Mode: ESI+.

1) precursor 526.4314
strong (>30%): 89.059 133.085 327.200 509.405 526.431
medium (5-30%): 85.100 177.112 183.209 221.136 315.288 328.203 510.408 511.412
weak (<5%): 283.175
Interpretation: C27H60NO8+; most likely C27H56O8 as [M+NH4]+. No structure assigned. Likely class: Organooxygen compounds. Eluted at 6.7 min.
Structure candidates for C27H56O8 [M+NH4]+, most likely first: CCCCCCCCCCCCCOCCOCCOCCOCCOCCOCCOCCO 0.23; CC(C)CCCCCCCCCCOCCOCCOCCOCCOCCOCCOCCO 0.16; something else 0.61
Peak formulas, by exact mass: 85.100 C6H13+; 183.209 C13H27+; 327.200 C14H31O8+ (C13H29N lost); 509.405 C27H57O8+ (NH3 lost); 526.431 C27H60NO8+ precursor

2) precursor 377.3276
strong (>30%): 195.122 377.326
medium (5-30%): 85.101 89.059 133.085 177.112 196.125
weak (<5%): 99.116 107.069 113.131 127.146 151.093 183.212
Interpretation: C21H45O5+; most likely C21H44O5 as [M+H]+. No structure assigned. Likely class: Organooxygen compounds. Eluted at 6.7 min.
Structure candidates for C21H44O5 [M+H]+, most likely first: 2-[2-[2-(2-tridecoxyethoxy)ethoxy]ethoxy]ethanol, CCCCCCCCCCCCCOCCOCCOCCOCCO 0.43; 2-[2-[2-[2-(11-methyldodecoxy)ethoxy]ethoxy]ethoxy]ethanol, CC(C)CCCCCCCCCCOCCOCCOCCOCCO 0.05; something else 0.52
Peak formulas, by exact mass: 85.101 C6H13+; 99.116 C7H15+; 195.122 C8H19O5+ (C13H26 lost); 377.326 C21H45O5+ precursor

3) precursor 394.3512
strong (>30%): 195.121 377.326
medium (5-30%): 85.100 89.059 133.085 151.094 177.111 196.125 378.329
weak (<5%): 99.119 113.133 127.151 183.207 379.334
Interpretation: C21H48NO5+; most likely C21H44O5 as [M+NH4]+. No structure assigned. Likely class: Organooxygen compounds. Eluted at 6.8 min.
Structure candidates for C21H44O5 [M+NH4]+, most likely first: 2-[2-[2-(2-tridecoxyethoxy)ethoxy]ethoxy]ethanol, CCCCCCCCCCCCCOCCOCCOCCOCCO 0.26; 2-[2-[2-[2-(11-methyldodecoxy)ethoxy]ethoxy]ethoxy]ethanol, CC(C)CCCCCCCCCCOCCOCCOCCOCCO 0.03; something else 0.71
Peak formulas, by exact mass: 85.100 C6H13+; 195.121 C8H19O5+ (C13H29N lost); 377.326 C21H45O5+ (NH3 lost)

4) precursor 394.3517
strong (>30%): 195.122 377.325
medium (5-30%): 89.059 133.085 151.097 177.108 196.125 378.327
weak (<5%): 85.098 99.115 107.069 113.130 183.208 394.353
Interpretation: C21H48NO5+; most likely C21H44O5 as [M+NH4]+. No structure assigned. Eluted at 6.9 min.
Structure candidates for C21H44O5 [M+NH4]+, most likely first: 2-[2-[2-(2-tridecoxyethoxy)ethoxy]ethoxy]ethanol, CCCCCCCCCCCCCOCCOCCOCCOCCO 0.26; 2-[2-[2-[2-(11-methyldodecoxy)ethoxy]ethoxy]ethoxy]ethanol, CC(C)CCCCCCCCCCOCCOCCOCCOCCO 0.03; something else 0.71
Peak formulas, by exact mass: 195.122 C8H19O5+ (C13H29N lost); 377.325 C21H45O5+ (NH3 lost); 394.353 C21H48NO5+ precursor

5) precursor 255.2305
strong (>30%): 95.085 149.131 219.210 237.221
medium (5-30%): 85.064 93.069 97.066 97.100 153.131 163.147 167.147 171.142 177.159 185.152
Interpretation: The ion is C16H31O2+. Eluted at 7.1 min.
Peak formulas, by exact mass: 85.064 C5H9O+ (C11H22O lost); 93.069 C7H9+ (C9H22O2 lost); 95.085 C7H11+ (C9H20O2 lost); 97.100 C7H13+ (C9H18O2 lost); 185.152 C11H21O2+ (C5H10 lost); 219.210 C16H27+ (2 H2O lost); 237.221 C16H29O+ (H2O lost)

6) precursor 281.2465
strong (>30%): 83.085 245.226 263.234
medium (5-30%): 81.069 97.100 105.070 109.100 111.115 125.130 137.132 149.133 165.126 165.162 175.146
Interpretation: The ion is C18H33O2+. Likely class: Fatty Acyls. Eluted at 7.3 min.
Peak formulas, by exact mass: 81.069 C6H9+; 83.085 C6H11+ (C12H22O2 lost); 97.100 C7H13+ (C11H20O2 lost); 105.070 C8H9+ (C10H24O2 lost); 109.100 C8H13+ (C10H20O2 lost); 111.115 C8H15+ (C10H18O2 lost); 137.132 C10H17+ (C8H16O2 lost); 165.126 C11H17O+ (C7H16O lost); 165.162 C12H21+ (C6H12O2 lost); 245.226 C18H29+ (2 H2O lost); 263.234 C18H31O+ (H2O lost)

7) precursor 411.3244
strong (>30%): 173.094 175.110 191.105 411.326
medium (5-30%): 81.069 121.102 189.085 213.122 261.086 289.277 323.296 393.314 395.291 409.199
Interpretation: The ion is C28H43O2+. Eluted at 7.7 min.
Structure candidates, most likely first: Ergosterol peroxide, CC(C)C(C)C=CC(C)C1CCC2C1(C)CCC1C23C=CC2(CC(O)CCC12C)OO3 as [M+H-H2O]+ 0.26; cyathisterone, CC(C)C(C)C=CC(C)C1CCC2C3=CC(=O)C4CC(=O)CCC4(C)C3CCC21C as [M+H]+ 0.10; 3beta,5alpha-dihydroxyergosta-7,22-dien-6-one, CC(C)C(C)C=CC(C)C1CCC2C3=CC(=O)C4(O)CC(O)CCC4(C)C3CCC21C as [M+H-H2O]+ 0.03; something else 0.61
Peak formulas, by exact mass: 81.069 C6H9+; 173.094 C12H13O+; 175.110 C12H15O+; 191.105 C12H15O2+; 393.314 C28H41O+ (H2O lost); 395.291 C27H39O2+ (CH4 lost); 411.326 C28H43O2+ precursor

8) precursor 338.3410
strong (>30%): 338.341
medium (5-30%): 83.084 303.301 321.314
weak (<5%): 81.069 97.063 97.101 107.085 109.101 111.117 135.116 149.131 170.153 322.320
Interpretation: The ion is C22H44NO+. Likely class: Fatty Acyls. Eluted at 8.3 min.
Peak formulas, by exact mass: 81.069 C6H9+; 83.084 C6H11+; 97.063 C6H9O+; 97.101 C7H13+; 107.085 C8H11+; 109.101 C8H13+; 111.117 C8H15+; 135.116 C10H15+; 149.131 C11H17+ (C11H27NO lost); 170.153 C10H20NO+ (C12H24 lost); 303.301 C22H39+ (H2O + NH3 lost); 321.314 C22H41O+ (NH3 lost); 338.341 C22H44NO+ precursor

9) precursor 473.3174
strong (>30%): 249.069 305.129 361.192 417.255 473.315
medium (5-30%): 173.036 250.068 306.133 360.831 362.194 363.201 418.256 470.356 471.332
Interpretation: C29H46O3P+; most likely C29H45O3P as [M+H]+. No structure assigned. Likely class: Benzene and substituted derivatives. Eluted at 8.4 min.
Structure candidates for C29H45O3P [M+H]+, most likely first: CC(C)(C)c1ccc(OP(C)(=O)Oc2ccc(C(C)(C)C)cc2C(C)(C)C)c(C(C)(C)C)c1 0.25; bis(2,4-ditert-butylphenyl) methyl phosphite, COP(Oc1ccc(C(C)(C)C)cc1C(C)(C)C)Oc1ccc(C(C)(C)C)cc1C(C)(C)C 0.14; Cc1cc(C(C)(C)C)c(OP(O)Oc2ccc(C(C)(C)C)cc2C(C)(C)C)c(C(C)(C)C)c1 0.11; something else 0.50
Peak formulas, by exact mass: 173.036 C7H10O3P+; 305.129 C17H22O3P+ (C12H24 lost); 361.192 C21H30O3P+ (C8H16 lost); 417.255 C25H38O3P+ (C4H8 lost); 473.315 C29H46O3P+ precursor

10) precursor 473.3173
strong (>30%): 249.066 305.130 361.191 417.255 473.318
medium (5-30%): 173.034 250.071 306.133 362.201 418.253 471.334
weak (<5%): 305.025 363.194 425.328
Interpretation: C29H46O3P+; most likely C29H45O3P as [M+H]+. No structure assigned. Likely class: Benzene and substituted derivatives. Eluted at 8.4 min.
Structure candidates for C29H45O3P [M+H]+, most likely first: CC(C)(C)c1ccc(OP(C)(=O)Oc2ccc(C(C)(C)C)cc2C(C)(C)C)c(C(C)(C)C)c1 0.25; bis(2,4-ditert-butylphenyl) methyl phosphite, COP(Oc1ccc(C(C)(C)C)cc1C(C)(C)C)Oc1ccc(C(C)(C)C)cc1C(C)(C)C 0.14; Cc1cc(C(C)(C)C)c(OP(O)Oc2ccc(C(C)(C)C)cc2C(C)(C)C)c(C(C)(C)C)c1 0.11; something else 0.50
Peak formulas, by exact mass: 173.034 C7H10O3P+; 249.066 C13H14O3P+; 305.130 C17H22O3P+ (C12H24 lost); 361.191 C21H30O3P+ (C8H16 lost); 417.255 C25H38O3P+ (C4H8 lost); 473.318 C29H46O3P+ precursor

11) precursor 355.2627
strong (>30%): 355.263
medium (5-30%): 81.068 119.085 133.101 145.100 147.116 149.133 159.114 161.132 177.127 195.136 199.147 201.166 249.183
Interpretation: The ion is C24H35O2+. Likely class: Steroids and steroid derivatives. Eluted at 8.9 min.
Structure candidates for C24H38O4 [M+H-2H2O]+, most likely first: CC(CCC(=O)O)C1CCC2C3CC(=O)C4CC(O)CCC4(C)C3CCC12C 0.06; 3beta,7beta-Dihydroxychol-5-en-24-oic Acid, CC(CCC(=O)O)C1CCC2C3C(O)C=C4CC(O)CCC4(C)C3CCC12C 0.05; something else 0.89
Peak formulas, by exact mass: 119.085 C9H11+; 133.101 C10H13+; 145.100 C11H13+; 147.116 C11H15+; 161.132 C12H17+ (C12H18O2 lost); 177.127 C12H17O+ (C12H18O lost); 195.136 C12H19O2+ (C12H16 lost); 199.147 C15H19+ (C9H16O2 lost); 249.183 C16H25O2+ (C8H10 lost); 355.263 C24H35O2+ precursor

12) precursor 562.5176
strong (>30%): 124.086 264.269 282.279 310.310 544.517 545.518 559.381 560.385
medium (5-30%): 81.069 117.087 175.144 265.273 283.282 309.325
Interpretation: Cer 18:1;O2/18:2, C36H67NO3, [M+H]+; ceramide by its class-specific fragments. Eluted at 9.5 min.
Peak formulas, by exact mass: 81.069 C6H9+; 282.279 C18H36NO+; 310.310 C20H40NO+

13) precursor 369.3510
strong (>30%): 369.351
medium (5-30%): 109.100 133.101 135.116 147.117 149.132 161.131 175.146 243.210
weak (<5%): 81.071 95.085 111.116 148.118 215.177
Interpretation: The ion is C27H45+. Likely class: Steroids and steroid derivatives. Eluted at 9.6 min.
Peak formulas, by exact mass: 95.085 C7H11+; 109.100 C8H13+; 111.116 C8H15+; 133.101 C10H13+; 135.116 C10H15+; 147.117 C11H15+; 149.132 C11H17+; 161.131 C12H17+; 175.146 C13H19+ (C14H26 lost); 215.177 C16H23+ (C11H22 lost); 243.210 C18H27+ (C9H18 lost); 369.351 C27H45+ precursor

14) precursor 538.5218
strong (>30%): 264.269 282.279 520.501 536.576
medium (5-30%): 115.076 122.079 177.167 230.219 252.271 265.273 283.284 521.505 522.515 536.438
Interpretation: Lipid: Cer 18:1;O2/16:0 (C34H67NO3, [M+H]+). Double-bond positions are not determined. Eluted at 9.9 min.
Peak formulas, by exact mass: 282.279 C18H36NO+

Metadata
Organism: Homo sapiens
MS platform: maXis
Study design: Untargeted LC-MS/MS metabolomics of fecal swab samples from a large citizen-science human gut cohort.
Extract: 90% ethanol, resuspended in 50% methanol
Material: feces
Study: AmericanGut3K dataset
Repository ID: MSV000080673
